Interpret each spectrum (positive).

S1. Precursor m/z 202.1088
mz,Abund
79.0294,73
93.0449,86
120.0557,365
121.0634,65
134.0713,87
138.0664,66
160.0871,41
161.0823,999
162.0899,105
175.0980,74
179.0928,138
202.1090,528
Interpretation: The ion is C10H12N5+. Eluted at 12.3 min.
Peak assignments: m/z 79.0294 C4H3N2+; m/z 93.0449 C5H5N2+; m/z 120.0557 C6H6N3+; m/z 134.0713 C7H8N3+; m/z 160.0871 C9H10N3+; m/z 161.0823 C8H9N4+; m/z 162.0899 C8H10N4+•; m/z 175.0980 C9H11N4+; m/z 202.1090 C10H12N5+ (precursor)

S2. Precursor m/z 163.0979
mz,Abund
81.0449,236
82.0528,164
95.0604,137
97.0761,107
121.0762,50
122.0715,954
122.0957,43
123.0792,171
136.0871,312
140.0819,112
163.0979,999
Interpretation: The ion is C8H11N4+. Eluted at 12.9 min.
Peak assignments: m/z 81.0449 C4H5N2+; m/z 95.0604 C5H7N2+; m/z 97.0761 C5H9N2+; m/z 121.0762 C7H9N2+; m/z 122.0715 C6H8N3+; m/z 123.0792 C6H9N3+•; m/z 136.0871 C7H10N3+; m/z 163.0979 C8H11N4+ (precursor)

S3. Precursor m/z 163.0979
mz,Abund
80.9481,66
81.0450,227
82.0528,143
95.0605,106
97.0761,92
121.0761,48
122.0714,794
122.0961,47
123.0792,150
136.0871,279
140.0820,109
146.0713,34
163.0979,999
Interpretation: The ion is C8H11N4+. Eluted at 13.1 min.
Peak assignments: m/z 81.0450 C4H5N2+; m/z 95.0605 C5H7N2+; m/z 97.0761 C5H9N2+; m/z 121.0761 C7H9N2+; m/z 122.0714 C6H8N3+; m/z 123.0792 C6H9N3+•; m/z 136.0871 C7H10N3+; m/z 146.0713 C8H8N3+; m/z 163.0979 C8H11N4+ (precursor)

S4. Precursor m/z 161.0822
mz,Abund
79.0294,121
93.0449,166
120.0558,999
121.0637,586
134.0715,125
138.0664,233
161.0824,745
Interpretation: The ion is C8H9N4+. Eluted at 12.4 min.
Peak assignments: m/z 79.0294 C4H3N2+; m/z 93.0449 C5H5N2+; m/z 120.0558 C6H6N3+; m/z 121.0637 C6H7N3+•; m/z 134.0715 C7H8N3+; m/z 161.0824 C8H9N4+ (precursor)

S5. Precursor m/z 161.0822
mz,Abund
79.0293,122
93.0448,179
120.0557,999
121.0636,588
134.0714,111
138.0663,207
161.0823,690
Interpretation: The ion is C8H9N4+. Eluted at 12.6 min.
Peak assignments: m/z 79.0293 C4H3N2+; m/z 93.0448 C5H5N2+; m/z 120.0557 C6H6N3+; m/z 121.0636 C6H7N3+•; m/z 134.0714 C7H8N3+; m/z 161.0823 C8H9N4+ (precursor)

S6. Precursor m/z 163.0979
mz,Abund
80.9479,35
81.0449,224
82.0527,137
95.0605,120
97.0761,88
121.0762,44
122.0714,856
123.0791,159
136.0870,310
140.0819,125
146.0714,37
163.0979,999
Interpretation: The ion is C8H11N4+. Eluted at 12.9 min.
Peak assignments: m/z 81.0449 C4H5N2+; m/z 95.0605 C5H7N2+; m/z 97.0761 C5H9N2+; m/z 121.0762 C7H9N2+; m/z 122.0714 C6H8N3+; m/z 123.0791 C6H9N3+•; m/z 136.0870 C7H10N3+; m/z 146.0714 C8H8N3+; m/z 163.0979 C8H11N4+ (precursor)

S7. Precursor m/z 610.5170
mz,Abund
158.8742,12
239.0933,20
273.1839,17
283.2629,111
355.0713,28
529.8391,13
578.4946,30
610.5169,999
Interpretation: Unassigned. Eluted at 13.0 min.

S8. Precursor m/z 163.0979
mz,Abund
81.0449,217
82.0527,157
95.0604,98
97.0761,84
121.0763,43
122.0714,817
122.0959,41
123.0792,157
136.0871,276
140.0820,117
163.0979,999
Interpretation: The ion is C8H11N4+. Eluted at 12.5 min.
Peak assignments: m/z 81.0449 C4H5N2+; m/z 95.0604 C5H7N2+; m/z 97.0761 C5H9N2+; m/z 121.0763 C7H9N2+; m/z 122.0714 C6H8N3+; m/z 123.0792 C6H9N3+•; m/z 136.0871 C7H10N3+; m/z 163.0979 C8H11N4+ (precursor)

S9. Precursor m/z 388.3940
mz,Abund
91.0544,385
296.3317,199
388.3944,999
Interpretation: The ion is C27H50N+. Class: Benzene and substituted derivatives. Eluted at 12.7 min.
Peak assignments: m/z 91.0544 C7H7+; m/z 296.3317 C20H42N+; m/z 388.3944 C27H50N+ (precursor)

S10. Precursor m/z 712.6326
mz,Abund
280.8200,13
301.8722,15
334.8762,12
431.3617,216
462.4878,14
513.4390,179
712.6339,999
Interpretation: Unknown. Eluted at 13.0 min.

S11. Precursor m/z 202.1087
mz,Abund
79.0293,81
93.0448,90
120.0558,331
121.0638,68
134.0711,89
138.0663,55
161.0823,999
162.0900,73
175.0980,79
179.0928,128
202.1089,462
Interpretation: The ion is C10H12N5+. Eluted at 12.5 min.
Peak assignments: m/z 79.0293 C4H3N2+; m/z 93.0448 C5H5N2+; m/z 120.0558 C6H6N3+; m/z 134.0711 C7H8N3+; m/z 161.0823 C8H9N4+; m/z 175.0980 C9H11N4+; m/z 202.1089 C10H12N5+ (precursor)

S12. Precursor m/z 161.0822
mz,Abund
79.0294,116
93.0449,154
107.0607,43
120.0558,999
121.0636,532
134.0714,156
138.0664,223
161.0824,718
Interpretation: The ion is C8H9N4+. Eluted at 12.7 min.
Peak assignments: m/z 79.0294 C4H3N2+; m/z 93.0449 C5H5N2+; m/z 107.0607 C6H7N2+; m/z 120.0558 C6H6N3+; m/z 121.0636 C6H7N3+•; m/z 134.0714 C7H8N3+; m/z 161.0824 C8H9N4+ (precursor)

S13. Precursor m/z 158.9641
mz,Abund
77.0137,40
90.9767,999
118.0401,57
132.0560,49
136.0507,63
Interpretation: Unassigned. Eluted at 13.0 min.

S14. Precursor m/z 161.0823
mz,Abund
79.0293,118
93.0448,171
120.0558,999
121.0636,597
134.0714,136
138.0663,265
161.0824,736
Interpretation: The ion is C8H9N4+. Eluted at 12.5 min.
Peak assignments: m/z 79.0293 C4H3N2+; m/z 93.0448 C5H5N2+; m/z 120.0558 C6H6N3+; m/z 121.0636 C6H7N3+•; m/z 134.0714 C7H8N3+; m/z 161.0824 C8H9N4+ (precursor)

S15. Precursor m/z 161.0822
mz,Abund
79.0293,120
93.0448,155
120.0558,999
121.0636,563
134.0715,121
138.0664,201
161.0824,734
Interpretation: The ion is C8H9N4+. Eluted at 13.0 min.
Peak assignments: m/z 79.0293 C4H3N2+; m/z 93.0448 C5H5N2+; m/z 120.0558 C6H6N3+; m/z 121.0636 C6H7N3+•; m/z 134.0715 C7H8N3+; m/z 161.0824 C8H9N4+ (precursor)

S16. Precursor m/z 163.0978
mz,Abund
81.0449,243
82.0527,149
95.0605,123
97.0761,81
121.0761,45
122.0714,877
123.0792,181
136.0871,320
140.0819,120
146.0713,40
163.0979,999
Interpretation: The ion is C8H11N4+. Eluted at 12.6 min.
Peak assignments: m/z 81.0449 C4H5N2+; m/z 95.0605 C5H7N2+; m/z 97.0761 C5H9N2+; m/z 121.0761 C7H9N2+; m/z 122.0714 C6H8N3+; m/z 123.0792 C6H9N3+•; m/z 136.0871 C7H10N3+; m/z 146.0713 C8H8N3+; m/z 163.0979 C8H11N4+ (precursor)

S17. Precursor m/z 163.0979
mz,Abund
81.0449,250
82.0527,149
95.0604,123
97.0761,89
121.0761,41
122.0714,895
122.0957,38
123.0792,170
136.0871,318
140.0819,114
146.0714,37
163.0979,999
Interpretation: The ion is C8H11N4+. Eluted at 12.7 min.
Peak assignments: m/z 81.0449 C4H5N2+; m/z 95.0604 C5H7N2+; m/z 97.0761 C5H9N2+; m/z 121.0761 C7H9N2+; m/z 122.0714 C6H8N3+; m/z 123.0792 C6H9N3+•; m/z 136.0871 C7H10N3+; m/z 146.0714 C8H8N3+; m/z 163.0979 C8H11N4+ (precursor)

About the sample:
MS platform: Q Exactive
Run type: blank
Method: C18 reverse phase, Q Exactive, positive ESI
Dataset: Lab ETNP 2017 and 2018
Accession: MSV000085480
